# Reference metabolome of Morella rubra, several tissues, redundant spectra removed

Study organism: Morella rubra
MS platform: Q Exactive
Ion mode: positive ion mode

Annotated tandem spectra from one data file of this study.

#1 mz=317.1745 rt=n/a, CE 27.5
55.0551 : 99 (C4H7+)
69.0707 : 191 (C5H9+)
81.0705 : 150 (C6H9+)
95.0859 : 154 (C7H11+)
105.0701 : 136 (C8H9+)
107.0494 : 365 (C7H7O+)
107.0860 : 101 (C8H11+)
109.1015 : 198 (C8H13+)
119.0860 : 95 (C9H11+)
121.1011 : 117 (C9H13+)
135.0440 : 916 (C8H7O2+)
153.0546 : 153 (C8H9O3+)
161.0599 : 170 (C10H9O2+)
163.0388 : 961 (C9H7O3+)
173.0598 : 147 (C11H9O2+)
175.0753 : 242 (C11H11O2+)
187.0753 : 230 (C12H11O2+)
189.0910 : 116 (C12H13O2+)
195.0653 : 432 (C10H11O4+)
201.0909 : 256 (C13H13O2+)
215.0704 : 121 (C13H11O3+)
229.0856 : 122 (C14H13O3+)
239.1422 : 100 (C17H19O+)
247.0965 : 108 (C14H15O4+)
257.1535 : 1000 (C17H21O2+)
267.1378 : 95 (C18H19O2+)
285.1484 : 554 (C18H21O3+)
317.1746 : 262 (C19H25O4+ precursor)
Best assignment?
Composition C19H25O4+; not identified further. Estimated probability 1.00.

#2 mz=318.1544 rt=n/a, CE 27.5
57.0342 : 13
61.0291 : 17
69.0343 : 33
81.0340 : 14
85.0291 : 64 (C4H5O2+)
93.0703 : 15
95.0860 : 17
96.0449 : 32
96.0814 : 23
97.0287 : 35
97.0525 : 22
97.0650 : 18
100.0761 : 13
110.0603 : 57 (C6H8NO+)
110.0965 : 33
120.0814 : 12
126.0915 : 83 (C7H12NO+)
127.0390 : 16
138.0912 : 196 (C8H12NO+)
139.0748 : 14
140.0340 : 13
145.0493 : 15
153.0180 : 35
156.1019 : 1000 (C8H14NO2+)
157.1060 : 22
168.1022 : 13
288.1058 : 51
318.1551 : 20 (C14H24NO7+ precursor)
What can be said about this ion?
Ion C14H24NO7+, likely [M+H]+ of C14H23NO7; structure open. Estimated probability 0.98.

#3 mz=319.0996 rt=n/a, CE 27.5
53.0119 : 5
133.1048 : 6
152.1126 : 6
157.0474 : 21 (C5H10NaO4+)
168.1538 : 6
185.0424 : 8 (C6H10NaO5+)
187.0455 : 12 (C4H11O8+)
245.0635 : 15 (C8H14NaO7+)
301.0887 : 86 (C11H18NaO8+)
319.1000 : 1000 (C11H20NaO9+ precursor)
What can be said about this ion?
Ion C11H20NaO9+, likely [M+Na]+ of C11H20O9; structure open. Estimated probability 0.95.

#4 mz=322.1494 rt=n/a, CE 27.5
57.0342 : 119 (C3H5O+)
67.0548 : 101 (C5H7+)
69.0342 : 108 (C4H5O+)
79.0549 : 306 (C6H7+)
81.0705 : 412 (C6H9+)
85.0289 : 81 (C4H5O2+)
91.0548 : 152 (C7H7+)
93.0703 : 71 (C7H9+)
95.0132 : 147 (C5H3O2+)
95.0495 : 105 (C6H7O+)
97.0652 : 216 (C6H9O+)
109.0651 : 331 (C7H9O+)
119.0856 : 130 (C9H11+)
121.0649 : 77 (C8H9O+)
147.0803 : 82 (C10H11O+)
153.0182 : 80 (C7H5O4+)
163.0755 : 166 (C10H11O2+)
165.0909 : 204 (C10H13O2+)
167.0708 : 71 (C9H11O3+)
181.0860 : 80 (C10H13O3+)
193.0861 : 320 (C11H13O3+)
197.0448 : 79
199.0966 : 181 (C10H15O4+)
209.0806 : 144 (C11H13O4+)
211.0962 : 153 (C11H15O4+)
227.0916 : 82 (C11H15O5+)
237.0749 : 89 (C12H13O5+)
255.0860 : 1000 (C12H15O6+)
Annotation?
Ion C13H24NO8+, likely [M+NH4]+ of C13H20O8; structure open. Estimated probability 0.99.

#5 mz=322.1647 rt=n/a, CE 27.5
55.0550 : 65 (C4H7+)
57.0344 : 149 (C3H5O+)
85.0290 : 275 (C4H5O2+)
94.0656 : 112 (C6H8N+)
120.0809 : 90 (C8H10N+)
132.0807 : 85 (C9H10N+)
134.0965 : 135 (C9H12N+)
136.1121 : 78 (C9H14N+)
146.0962 : 61 (C10H12N+)
148.0756 : 72 (C9H10NO+)
160.1122 : 76 (C11H14N+)
174.1277 : 96 (C12H16N+)
188.1073 : 63 (C12H14NO+)
192.1379 : 134 (C12H18NO+)
202.1227 : 68 (C13H16NO+)
204.1021 : 144 (C12H14NO2+)
206.0810 : 172 (C11H12NO3+)
220.1332 : 68 (C13H18NO2+)
230.1533 : 78 (C15H20NO+)
234.1122 : 173 (C13H16NO3+)
250.1076 : 151 (C13H16NO4+)
258.1492 : 196 (C16H20NO2+)
262.1076 : 222 (C14H16NO4+)
266.1389 : 84 (C14H20NO4+)
276.1593 : 342 (C16H22NO3+)
280.1178 : 113 (C14H18NO5+)
304.1541 : 274 (C17H22NO4+)
322.1647 : 1000 (C17H24NO5+ precursor)
What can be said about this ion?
Composition C17H24NO5+; not identified further. Class: Carboxylic acids and derivatives. Estimated probability 0.99.

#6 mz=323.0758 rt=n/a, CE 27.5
68.9978 : 58 (C3HO2+)
69.0342 : 28 (C4H5O+)
79.0549 : 34 (C6H7+)
95.0496 : 38 (C6H7O+)
97.0288 : 64 (C5H5O2+)
107.0495 : 67 (C7H7O+)
111.0444 : 45 (C6H7O2+)
123.0443 : 76 (C7H7O2+)
127.0392 : 54 (C6H7O3+)
135.0440 : 102
139.0389 : 1000 (C7H7O3+)
147.0438 : 34 (C9H7O2+)
151.0390 : 67 (C8H7O3+)
155.0338 : 423 (C7H7O4+)
156.0373 : 37
163.0389 : 287 (C9H7O3+)
179.0337 : 57 (C9H7O4+)
181.0493 : 158 (C9H9O4+)
193.0497 : 64 (C10H9O4+)
213.0543 : 31
240.0423 : 28
243.0649 : 33
245.0444 : 53
259.0600 : 30
261.0752 : 44
269.0445 : 106
287.0545 : 99
305.0638 : 64
Annotation?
Level 3: related to the [M+H]+ ion of 3`,4,4`,5,7-Pentahydroxyflavan, Oc1cc(O)c2c(c1)OC(c1ccc(O)c(O)c1)CC2O, with +O2 (+31.9898 Da). (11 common, 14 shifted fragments) Likely C15H14O8, observed as [M+H]+. Treat the relationship as a lead only.

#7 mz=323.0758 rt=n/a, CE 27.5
69.0341 : 64 (C4H5O+)
79.0549 : 101 (C6H7+)
95.0496 : 78 (C6H7O+)
97.0289 : 238 (C5H5O2+)
99.0444 : 78 (C5H7O2+)
107.0494 : 118 (C7H7O+)
111.0444 : 154 (C6H7O2+)
119.0494 : 71 (C8H7O+)
123.0444 : 144 (C7H7O2+)
127.0392 : 79 (C6H7O3+)
135.0443 : 112 (C8H7O2+)
139.0389 : 1000 (C7H7O3+)
147.0441 : 204 (C9H7O2+)
149.0742 : 93
151.0389 : 229 (C8H7O3+)
155.0337 : 168 (C7H7O4+)
163.0389 : 283 (C9H7O3+)
179.0340 : 125 (C9H7O4+)
181.0495 : 256 (C9H9O4+)
212.0468 : 88
240.0415 : 112 (C14H8O4+•)
243.0653 : 112 (C14H11O4+)
259.0597 : 89 (C14H11O5+)
261.0760 : 149 (C14H13O5+)
269.0446 : 387 (C15H9O5+)
287.0546 : 317 (C15H11O6+)
305.0653 : 129 (C15H13O7+)
323.0743 : 64 (C15H15O8+ precursor)
What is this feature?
Ion C15H15O8+, likely [M+H]+ of C15H14O8; structure open. Estimated probability 0.98.
Chance of each structure for C15H14O8 [M+H]+: O=C1C=C(C2Oc3cc(O)cc(O)c3CC2O)CC(C(=O)O)O1 6%; 2-(3,4-dihydroxyphenyl)-4H-chromene-2,3,3,5,7-pentol, Oc1cc(O)c2c(c1)OC(O)(c1ccc(O)c(O)c1)C(O)(O)C2 4%; Leucodelphinidin, Oc1cc(O)c2c(c1)OC(c1cc(O)c(O)c(O)c1)C(O)C2O 3%; other 87%

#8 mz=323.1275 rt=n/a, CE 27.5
69.0705 : 11
81.0705 : 26 (C6H9+)
91.0546 : 18 (C7H7+)
95.0495 : 13
103.0544 : 14
113.0599 : 19 (C6H9O2+)
124.0521 : 58 (C7H8O2+•)
128.0619 : 14
131.0489 : 33 (C9H7O+)
139.0389 : 30 (C7H7O3+)
149.0597 : 30 (C9H9O2+)
152.0463 : 25
167.0339 : 204 (C8H7O4+)
180.0417 : 49 (C9H8O4+•)
181.0492 : 21 (C9H9O4+)
195.0647 : 11
198.0521 : 48
262.0986 : 20
279.1017 : 11
280.1089 : 17
289.0866 : 17 (C19H13O3+)
290.0933 : 66 (C19H14O3+•)
291.1000 : 16
305.1167 : 11
307.0962 : 256 (C19H15O4+)
308.1040 : 366 (C19H16O4+•)
309.1080 : 12
323.1275 : 1000 (C20H19O4+ precursor)
Annotation?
Composition C20H19O4+; not identified further. Estimated probability 0.98.

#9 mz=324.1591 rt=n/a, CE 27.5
91.0548 : 121 (C7H7+)
106.0657 : 46 (C7H8N+)
108.0447 : 67 (C6H6NO+)
115.0543 : 45 (C9H7+)
117.0698 : 33
128.0618 : 23
129.0695 : 23
141.0694 : 46 (C11H9+)
143.0856 : 27
150.0550 : 77 (C8H8NO2+)
152.0620 : 394 (C12H8+•)
157.0650 : 49 (C11H9O+)
165.0699 : 312 (C13H9+)
166.0778 : 137 (C13H10+•)
167.0855 : 360 (C13H11+)
177.0698 : 46 (C14H9+)
181.1011 : 36
195.0804 : 1000 (C14H11O+)
196.0842 : 39
199.1114 : 55 (C14H15O+)
220.0968 : 233 (C12H14NO3+)
227.1064 : 106 (C15H15O2+)
237.1272 : 50 (C17H17O+)
255.1375 : 27
265.1216 : 67 (C18H17O2+)
282.1496 : 31
283.1325 : 187 (C18H19O3+)
324.1595 : 492 (C20H22NO3+ precursor)
What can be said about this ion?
Ion C20H22NO3+, likely [M+H]+ of C20H21NO3; structure open. Estimated probability 0.82.

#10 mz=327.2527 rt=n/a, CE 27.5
55.0550 : 697 (C4H7+)
57.0343 : 282 (C3H5O+)
57.0708 : 78 (C4H9+)
67.0550 : 894 (C5H7+)
69.0706 : 863 (C5H9+)
71.0499 : 119 (C4H7O+)
79.0548 : 264 (C6H7+)
81.0705 : 1000 (C6H9+)
83.0861 : 450 (C6H11+)
91.0547 : 127 (C7H7+)
93.0704 : 290 (C7H9+)
95.0860 : 862 (C7H11+)
97.0652 : 111 (C6H9O+)
97.1015 : 302 (C7H13+)
98.9846 : 747
105.0701 : 138 (C8H9+)
107.0857 : 148 (C8H11+)
109.1014 : 395 (C8H13+)
111.1171 : 119 (C8H15+)
119.0859 : 147 (C9H11+)
121.1014 : 232 (C9H13+)
123.1168 : 133 (C9H15+)
133.1012 : 149 (C10H13+)
135.1169 : 203 (C10H15+)
147.1167 : 114 (C11H15+)
235.2048 : 122
309.2422 : 85 (C19H33O3+)
327.2526 : 889 (C19H35O4+ precursor)
What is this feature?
Composition C19H35O4+; not identified further. Estimated probability 1.00.

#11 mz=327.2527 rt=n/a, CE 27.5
55.0551 : 784 (C4H7+)
57.0343 : 309 (C3H5O+)
57.0708 : 95 (C4H9+)
67.0550 : 883 (C5H7+)
69.0706 : 916 (C5H9+)
71.0499 : 120 (C4H7O+)
79.0549 : 278 (C6H7+)
81.0705 : 1000 (C6H9+)
83.0862 : 494 (C6H11+)
91.0548 : 201 (C7H7+)
93.0704 : 367 (C7H9+)
95.0860 : 874 (C7H11+)
97.0652 : 113 (C6H9O+)
97.1016 : 272 (C7H13+)
98.9846 : 454
105.0703 : 127 (C8H9+)
107.0859 : 199 (C8H11+)
109.1015 : 372 (C8H13+)
111.1170 : 124 (C8H15+)
119.0857 : 117 (C9H11+)
121.1014 : 189 (C9H13+)
123.1170 : 148 (C9H15+)
133.1011 : 135 (C10H13+)
135.1169 : 230 (C10H15+)
147.1168 : 110 (C11H15+)
217.1949 : 110 (C16H25+)
235.2060 : 134 (C16H27O+)
327.2528 : 918 (C19H35O4+ precursor)
Identity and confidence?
Composition C19H35O4+; not identified further. Estimated probability 1.00.

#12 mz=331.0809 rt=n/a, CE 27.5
67.0549 : 11
95.0494 : 14
98.9846 : 129
105.0338 : 22
123.0442 : 1000 (C7H7O2+)
124.0476 : 11
137.0595 : 16
151.0754 : 16
153.0182 : 74 (C7H5O4+)
163.0386 : 12
176.9895 : 10
179.0344 : 15
208.0366 : 16
209.0443 : 340 (C10H9O5+)
267.0656 : 16
285.0758 : 20
313.0706 : 40 (C17H13O6+)
331.0809 : 456 (C17H15O7+ precursor)
What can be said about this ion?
Composition C17H15O7+; not identified further. Class: Benzopyrans. Estimated probability 1.00.

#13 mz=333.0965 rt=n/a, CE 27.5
69.0342 : 225 (C4H5O+)
79.0548 : 31
95.0496 : 25
98.9846 : 137
107.0493 : 48 (C7H7O+)
123.0441 : 56 (C7H7O2+)
135.0439 : 87 (C8H7O2+)
137.0594 : 43 (C8H9O2+)
139.0389 : 926 (C7H7O3+)
140.0422 : 29
141.0545 : 54 (C7H9O3+)
147.0439 : 27
149.0594 : 31
151.0390 : 35
153.0182 : 62 (C7H5O4+)
153.0545 : 78 (C8H9O3+)
159.0442 : 40 (C10H7O2+)
163.0389 : 232 (C9H7O3+)
165.0183 : 34
165.0547 : 1000 (C9H9O3+)
166.0579 : 31
167.0702 : 34
177.0545 : 106 (C10H9O3+)
181.0495 : 136 (C9H9O4+)
183.0290 : 56 (C8H7O5+)
195.0651 : 72 (C10H11O4+)
315.0882 : 32
333.0978 : 173 (C17H17O7+ precursor)
Identity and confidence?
Ion C17H17O7+, likely [M+H]+ of C17H16O7; structure open. Estimated probability 0.95.

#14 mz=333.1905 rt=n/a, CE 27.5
57.0707 : 181 (C4H9+)
59.0500 : 143 (C3H7O+)
61.0292 : 140 (C2H5O2+)
67.0550 : 122 (C5H7+)
69.0342 : 344 (C4H5O+)
69.0707 : 127 (C5H9+)
81.0341 : 152 (C5H5O+)
85.0290 : 1000 (C4H5O2+)
85.0654 : 159 (C5H9O+)
95.0860 : 616 (C7H11+)
97.0288 : 280 (C5H5O2+)
98.9846 : 229
99.0808 : 184 (C6H11O+)
107.0858 : 145 (C8H11+)
109.0289 : 107 (C6H5O2+)
109.0650 : 120 (C7H9O+)
109.1015 : 225 (C8H13+)
111.0807 : 122 (C7H11O+)
113.0964 : 683 (C7H13O+)
127.0391 : 236 (C6H7O3+)
127.1119 : 459 (C8H15O+)
135.1166 : 195 (C10H15+)
145.0495 : 176 (C6H9O4+)
153.0183 : 189 (C7H5O4+)
153.1273 : 989 (C10H17O+)
155.1429 : 128 (C10H19O+)
171.1379 : 536 (C10H19O2+)
301.1185 : 342
What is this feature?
Composition C16H29O7+; not identified further. Estimated probability 1.00.

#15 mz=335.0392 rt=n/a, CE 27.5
68.9978 : 36 (C3HO2+)
111.0078 : 31 (C5H3O3+)
121.0286 : 23 (C7H5O2+)
125.0234 : 30
127.0389 : 19
137.0229 : 30 (C7H5O3+)
141.0182 : 33 (C6H5O4+)
153.0181 : 206 (C7H5O4+)
163.0387 : 22 (C9H7O3+)
165.0184 : 26 (C8H5O4+)
166.0265 : 20
169.0130 : 41 (C7H5O5+)
177.0539 : 21
179.0339 : 28 (C9H7O4+)
181.0129 : 32 (C8H5O5+)
187.0387 : 22 (C11H7O3+)
191.0338 : 41 (C10H7O4+)
195.0287 : 59 (C9H7O5+)
205.0492 : 55 (C11H9O4+)
215.0331 : 31 (C12H7O4+)
219.0288 : 24 (C11H7O5+)
233.0440 : 57 (C12H9O5+)
243.0279 : 25
261.0391 : 126 (C13H9O6+)
271.0232 : 19
289.0338 : 157 (C14H9O7+)
317.0287 : 80 (C15H9O8+)
335.0393 : 1000 (C15H11O9+ precursor)
Which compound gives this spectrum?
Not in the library, but it fragments like Morin (O=c1c(O)c(-c2ccc(O)cc2O)oc2cc(O)cc(O)c12) offset by +31.9898 = +O2. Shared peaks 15, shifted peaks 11. Formula C15H10O9, [M+H]+. The scaffold is a hypothesis.

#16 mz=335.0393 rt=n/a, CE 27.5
68.9978 : 32 (C3HO2+)
79.0184 : 20
109.0287 : 17 (C6H5O2+)
123.0073 : 18
125.0237 : 29 (C6H5O3+)
137.0229 : 19 (C7H5O3+)
139.0390 : 26 (C7H7O3+)
143.0340 : 23
147.0441 : 15 (C9H7O2+)
153.0181 : 293 (C7H5O4+)
159.0437 : 16 (C10H7O2+)
165.0183 : 23 (C8H5O4+)
169.0130 : 115 (C7H5O5+)
181.0131 : 33 (C8H5O5+)
185.0074 : 17 (C7H5O6+)
187.0388 : 29 (C11H7O3+)
191.0338 : 19 (C10H7O4+)
205.0491 : 31 (C11H9O4+)
215.0338 : 42 (C12H7O4+)
219.0286 : 20 (C11H7O5+)
233.0440 : 58 (C12H9O5+)
243.0284 : 30 (C13H7O5+)
261.0392 : 82 (C13H9O6+)
271.0238 : 29
289.0339 : 198 (C14H9O7+)
291.0496 : 27
317.0288 : 147 (C15H9O8+)
335.0393 : 1000 (C15H11O9+ precursor)
Annotation?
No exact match. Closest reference: Gossypetin, O=c1c(O)c(-c2ccc(O)c(O)c2)oc2c(O)c(O)cc(O)c12 ([M+H]+ 319.0448), shifted by +15.9949 (+O). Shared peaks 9, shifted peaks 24. That gives C15H10O9 ([M+H]+). Most simply an extra oxygen (hydroxylated or oxidized form), position undetermined. The link is tentative.

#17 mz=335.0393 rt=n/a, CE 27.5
55.0187 : 13 (C3H3O+)
68.9978 : 32 (C3HO2+)
109.0286 : 18 (C6H5O2+)
125.0234 : 18 (C6H5O3+)
137.0231 : 12 (C7H5O3+)
139.0027 : 10
139.0390 : 33 (C7H7O3+)
153.0181 : 107 (C7H5O4+)
163.0391 : 16 (C9H7O3+)
165.0185 : 16 (C8H5O4+)
169.0131 : 194 (C7H5O5+)
179.0338 : 13 (C9H7O4+)
181.0129 : 42 (C8H5O5+)
185.0080 : 21 (C7H5O6+)
187.0392 : 14 (C11H7O3+)
191.0338 : 11 (C10H7O4+)
205.0493 : 16 (C11H9O4+)
215.0338 : 25 (C12H7O4+)
219.0289 : 11 (C11H7O5+)
233.0443 : 45 (C12H9O5+)
243.0290 : 16 (C13H7O5+)
261.0393 : 70 (C13H9O6+)
271.0226 : 12
279.0495 : 11 (C13H11O7+)
289.0341 : 54 (C14H9O7+)
306.0379 : 17
317.0284 : 12
335.0394 : 1000 (C15H11O9+ precursor)
Annotation?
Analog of Gossypetin (O=c1c(O)c(-c2ccc(O)c(O)c2)oc2c(O)c(O)cc(O)c12); mass difference +15.9949, +O. (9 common, 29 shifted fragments) Formula C15H10O9, [M+H]+. Suggests an extra oxygen (hydroxylated or oxidized form).

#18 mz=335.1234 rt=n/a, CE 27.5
67.0550 : 49 (C5H7+)
69.0706 : 1000 (C5H9+)
81.0704 : 69 (C6H9+)
92.0499 : 48 (C6H6N+)
94.0656 : 47 (C6H8N+)
97.0652 : 184 (C6H9O+)
122.0603 : 86 (C7H8NO+)
138.0549 : 76 (C7H8NO2+)
140.0706 : 88 (C7H10NO2+)
150.0549 : 781 (C8H8NO2+)
166.0497 : 347 (C8H8NO3+)
174.1277 : 55 (C12H16N+)
176.0344 : 64 (C9H6NO3+)
190.1225 : 45 (C12H16NO+)
200.1082 : 51
202.1225 : 99 (C13H16NO+)
218.1174 : 331 (C13H16NO2+)
228.1016 : 159 (C14H14NO2+)
246.1126 : 246 (C14H16NO3+)
271.1068 : 51
272.0916 : 47 (C15H14NO4+)
287.1021 : 89 (C15H15N2O4+)
289.0336 : 64
289.1178 : 121 (C15H17N2O4+)
291.0495 : 76
299.1023 : 46 (C16H15N2O4+)
317.1130 : 270 (C16H17N2O5+)
335.1227 : 203 (C16H19N2O6+ precursor)
What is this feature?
Composition C16H19N2O6+; not identified further. Estimated probability 0.95.

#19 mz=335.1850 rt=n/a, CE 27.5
55.0550 : 102 (C4H7+)
67.0550 : 303 (C5H7+)
69.0706 : 258 (C5H9+)
79.0550 : 187 (C6H7+)
81.0705 : 1000 (C6H9+)
93.0702 : 143 (C7H9+)
95.0860 : 858 (C7H11+)
107.0493 : 103 (C7H7O+)
107.0857 : 94 (C8H11+)
109.1015 : 166 (C8H13+)
121.1013 : 102 (C9H13+)
123.1169 : 439 (C9H15+)
135.0441 : 356 (C8H7O2+)
137.1323 : 701 (C10H17+)
139.0387 : 157 (C7H7O3+)
147.0441 : 116 (C9H7O2+)
151.0390 : 191 (C8H7O3+)
161.0592 : 92 (C10H9O2+)
163.0388 : 340 (C9H7O3+)
167.0336 : 105 (C8H7O4+)
179.0336 : 153 (C9H7O4+)
187.0753 : 97 (C12H11O2+)
195.0650 : 138 (C10H11O4+)
201.0908 : 95 (C13H13O2+)
211.0603 : 171 (C10H11O5+)
257.1531 : 177 (C17H21O2+)
285.1487 : 166 (C18H21O3+)
303.1588 : 164 (C18H23O4+)
What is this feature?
Composition C19H27O5+; not identified further. Estimated probability 0.98.

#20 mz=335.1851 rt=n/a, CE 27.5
55.0551 : 118 (C4H7+)
57.0344 : 70 (C3H5O+)
67.0550 : 448 (C5H7+)
69.0706 : 214 (C5H9+)
79.0549 : 191 (C6H7+)
81.0705 : 1000 (C6H9+)
91.0548 : 109 (C7H7+)
93.0704 : 210 (C7H9+)
95.0860 : 701 (C7H11+)
107.0861 : 122 (C8H11+)
109.1015 : 187 (C8H13+)
121.1013 : 119 (C9H13+)
123.0444 : 76 (C7H7O2+)
123.1170 : 377 (C9H15+)
135.0441 : 101 (C8H7O2+)
137.1325 : 539 (C10H17+)
139.0390 : 120 (C7H7O3+)
151.0390 : 132 (C8H7O3+)
161.0601 : 67 (C10H9O2+)
163.0391 : 144 (C9H7O3+)
167.0339 : 91 (C8H7O4+)
179.0334 : 91 (C9H7O4+)
195.0656 : 88 (C10H11O4+)
199.0598 : 78 (C9H11O5+)
211.0601 : 137 (C10H11O5+)
257.1534 : 113 (C17H21O2+)
285.1486 : 88 (C18H21O3+)
303.1596 : 78 (C18H23O4+)
Which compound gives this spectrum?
Composition C19H27O5+; not identified further. Estimated probability 0.98.

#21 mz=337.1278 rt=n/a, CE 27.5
55.0551 : 50 (C4H7+)
67.0549 : 12
79.0549 : 12
81.0705 : 16
83.0498 : 272 (C5H7O+)
85.0288 : 11
91.0548 : 11
93.0703 : 10
95.0498 : 13
95.0859 : 11
107.0495 : 1000 (C7H7O+)
108.0530 : 21
109.1018 : 12
111.0444 : 195 (C6H7O2+)
121.0650 : 33
129.0545 : 10
149.0595 : 25
171.0651 : 44 (C8H11O4+)
231.0634 : 15
Best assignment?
Composition C17H21O7+; not identified further. Estimated probability 1.00.

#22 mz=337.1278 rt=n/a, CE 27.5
55.0550 : 51 (C4H7+)
67.0551 : 11
69.0705 : 11
83.0497 : 277 (C5H7O+)
85.0288 : 11
91.0546 : 13
107.0494 : 1000 (C7H7O+)
108.0527 : 25
111.0443 : 219 (C6H7O2+)
121.0648 : 30
129.0546 : 13
149.0593 : 31
171.0650 : 46 (C8H11O4+)
231.0632 : 16
What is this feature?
Composition C17H21O7+; not identified further. Estimated probability 1.00.
